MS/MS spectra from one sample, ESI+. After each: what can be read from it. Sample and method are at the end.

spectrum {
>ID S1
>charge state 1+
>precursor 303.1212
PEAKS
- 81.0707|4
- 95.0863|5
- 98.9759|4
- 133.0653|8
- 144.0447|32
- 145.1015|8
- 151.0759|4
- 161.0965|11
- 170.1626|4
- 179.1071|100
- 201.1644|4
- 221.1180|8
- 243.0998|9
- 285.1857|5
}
C15H20NaO5+; most likely C15H20O5 as [M+Na]+. No structure assigned. (p = 0.96). Observed at 12.5 min.
Chance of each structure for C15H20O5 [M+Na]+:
- 0.11 CCOc1ccc(C(OC(C)=O)C(C)OC(C)=O)cc1 (in silico)
- 0.08 (5-acetyloxy-2-methoxy-3,4,6-trimethylphenyl)methyl acetate, COc1c(C)c(C)c(OC(C)=O)c(C)c1COC(C)=O
- 0.04 2-(2-acetyloxy-4-ethyl-5-methoxyphenyl)ethyl acetate, CCc1cc(OC(C)=O)c(CCOC(C)=O)cc1OC
- 0.03 (4-acetyl-2,6-diethoxyphenyl)methyl acetate, CCOc1cc(C(C)=O)cc(OCC)c1COC(C)=O
- 0.74 not listed
Annotated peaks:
- 243.0998 = C13H16NaO3+ loss of C2H4O2
- 221.1180 = C13H17O3+ loss of C2H3NaO2
- 179.1071 = C11H15O2+
- 161.0965 = C11H13O+
- 151.0759 = C9H11O2+
- 145.1015 = C11H13+
- 133.0653 = C9H9O+
- 95.0863 = C7H11+
- 81.0707 = C6H9+

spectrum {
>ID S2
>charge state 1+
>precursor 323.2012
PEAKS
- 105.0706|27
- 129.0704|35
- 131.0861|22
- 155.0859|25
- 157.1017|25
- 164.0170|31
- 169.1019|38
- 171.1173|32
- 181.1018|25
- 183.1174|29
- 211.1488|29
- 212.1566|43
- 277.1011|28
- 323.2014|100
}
The ion is C22H27O2+. (p = 1.00). Observed at 12.6 min.
Annotated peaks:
- 323.2014 = precursor
- 212.1566 = C16H20+•
- 211.1488 = C16H19+
- 183.1174 = C14H15+
- 181.1018 = C14H13+
- 171.1173 = C13H15+
- 169.1019 = C13H13+
- 157.1017 = C12H13+
- 155.0859 = C12H11+
- 131.0861 = C10H11+
- 129.0704 = C10H9+
- 105.0706 = C8H9+

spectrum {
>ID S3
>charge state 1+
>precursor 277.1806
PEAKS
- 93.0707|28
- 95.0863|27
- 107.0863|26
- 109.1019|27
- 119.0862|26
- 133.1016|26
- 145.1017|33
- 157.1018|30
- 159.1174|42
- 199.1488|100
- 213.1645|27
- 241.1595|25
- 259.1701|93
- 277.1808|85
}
The ion is C17H25O3+. (p = 1.00). Observed at 12.6 min.
Annotated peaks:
- 277.1808 = precursor
- 259.1701 = C17H23O2+ loss of H2O
- 241.1595 = C17H21O+ loss of 2 H2O
- 213.1645 = C16H21+ loss of CH2O2 + H2O
- 199.1488 = C15H19+ loss of C2H6O3
- 159.1174 = C12H15+
- 157.1018 = C12H13+
- 145.1017 = C11H13+
- 133.1016 = C10H13+
- 119.0862 = C9H11+
- 109.1019 = C8H13+
- 107.0863 = C8H11+
- 95.0863 = C7H11+
- 93.0707 = C7H9+

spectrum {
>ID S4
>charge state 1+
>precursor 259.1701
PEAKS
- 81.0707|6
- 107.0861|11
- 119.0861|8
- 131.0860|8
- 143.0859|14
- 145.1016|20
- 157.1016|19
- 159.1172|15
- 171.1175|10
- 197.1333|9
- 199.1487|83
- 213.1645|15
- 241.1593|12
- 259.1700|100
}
The ion is C17H23O2+. (p = 1.00). Observed at 12.6 min.
Annotated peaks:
- 259.1700 = precursor
- 241.1593 = C17H21O+ loss of H2O
- 213.1645 = C16H21+ loss of CH2O2
- 199.1487 = C15H19+ loss of C2H4O2
- 197.1333 = C15H17+ loss of C2H6O2
- 171.1175 = C13H15+ loss of C4H8O2
- 159.1172 = C12H15+
- 157.1016 = C12H13+
- 145.1016 = C11H13+
- 143.0859 = C11H11+
- 131.0860 = C10H11+
- 119.0861 = C9H11+
- 107.0861 = C8H11+
- 81.0707 = C6H9+

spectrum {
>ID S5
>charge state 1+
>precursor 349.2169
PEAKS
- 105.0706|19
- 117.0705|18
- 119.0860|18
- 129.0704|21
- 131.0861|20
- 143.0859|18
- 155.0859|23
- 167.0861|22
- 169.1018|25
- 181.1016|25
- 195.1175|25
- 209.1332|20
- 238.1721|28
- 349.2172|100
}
The ion is C24H29O2+. (p = 0.99). Observed at 12.6 min.
Annotated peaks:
- 349.2172 = precursor
- 238.1721 = C18H22+•
- 209.1332 = C16H17+
- 195.1175 = C15H15+
- 181.1016 = C14H13+
- 169.1018 = C13H13+
- 167.0861 = C13H11+
- 155.0859 = C12H11+
- 143.0859 = C11H11+
- 131.0861 = C10H11+
- 129.0704 = C10H9+
- 119.0860 = C9H11+
- 117.0705 = C9H9+
- 105.0706 = C8H9+

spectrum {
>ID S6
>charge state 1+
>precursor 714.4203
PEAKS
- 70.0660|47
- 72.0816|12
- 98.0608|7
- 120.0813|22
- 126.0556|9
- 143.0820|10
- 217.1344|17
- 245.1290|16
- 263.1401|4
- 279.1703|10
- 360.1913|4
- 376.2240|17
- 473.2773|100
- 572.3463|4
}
C36H56N7O8+; most likely C36H55N7O8 as [M+H]+. No structure assigned. (p = 0.98). Observed at 12.5 min.
Annotated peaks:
- 572.3463 = C30H46N5O6+
- 473.2773 = C25H37N4O5+
- 376.2240 = C20H30N3O4+
- 279.1703 = C13H21N5O2+•
- 245.1290 = C14H17N2O2+
- 217.1344 = C13H17N2O+
- 143.0820 = C6H11N2O2+
- 126.0556 = C6H8NO2+
- 120.0813 = C8H10N+
- 98.0608 = C5H8NO+
- 72.0816 = C4H10N+
- 70.0660 = C4H8N+

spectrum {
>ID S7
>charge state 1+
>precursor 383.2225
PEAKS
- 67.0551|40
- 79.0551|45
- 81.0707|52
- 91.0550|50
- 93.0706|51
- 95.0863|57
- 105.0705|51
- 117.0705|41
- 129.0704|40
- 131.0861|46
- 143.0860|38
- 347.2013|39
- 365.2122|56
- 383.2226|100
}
The ion is C24H31O4+. (p = 1.00). Observed at 12.6 min.
Annotated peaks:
- 383.2226 = precursor
- 365.2122 = C24H29O3+ loss of H2O
- 347.2013 = C24H27O2+ loss of 2 H2O
- 143.0860 = C11H11+
- 131.0861 = C10H11+
- 129.0704 = C10H9+
- 117.0705 = C9H9+
- 105.0705 = C8H9+
- 95.0863 = C7H11+
- 93.0706 = C7H9+
- 91.0550 = C7H7+
- 81.0707 = C6H9+
- 79.0551 = C6H7+
- 67.0551 = C5H7+

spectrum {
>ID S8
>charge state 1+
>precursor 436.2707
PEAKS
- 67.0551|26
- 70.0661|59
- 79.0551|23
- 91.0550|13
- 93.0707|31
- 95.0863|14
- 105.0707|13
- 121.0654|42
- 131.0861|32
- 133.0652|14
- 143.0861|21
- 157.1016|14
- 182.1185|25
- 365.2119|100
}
The ion is C24H38NO6+. (p = 0.99). Observed at 12.6 min.
Annotated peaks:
- 365.2119 = C24H29O3+ loss of H9NO3
- 182.1185 = C10H16NO2+
- 157.1016 = C12H13+
- 143.0861 = C11H11+
- 133.0652 = C9H9O+
- 131.0861 = C10H11+
- 121.0654 = C8H9O+
- 105.0707 = C8H9+
- 95.0863 = C7H11+
- 93.0707 = C7H9+
- 91.0550 = C7H7+
- 79.0551 = C6H7+
- 67.0551 = C5H7+

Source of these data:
Source: Bacillus amyloliquefaciens
MS platform: Q Exactive
Preparation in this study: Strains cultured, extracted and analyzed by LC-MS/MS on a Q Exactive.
Run details: strain: GZYCT-4
Data set: Tiny Earth JGI strains Batch 1
Tags: Tiny Earth, JGI, Antibiotic Discovery
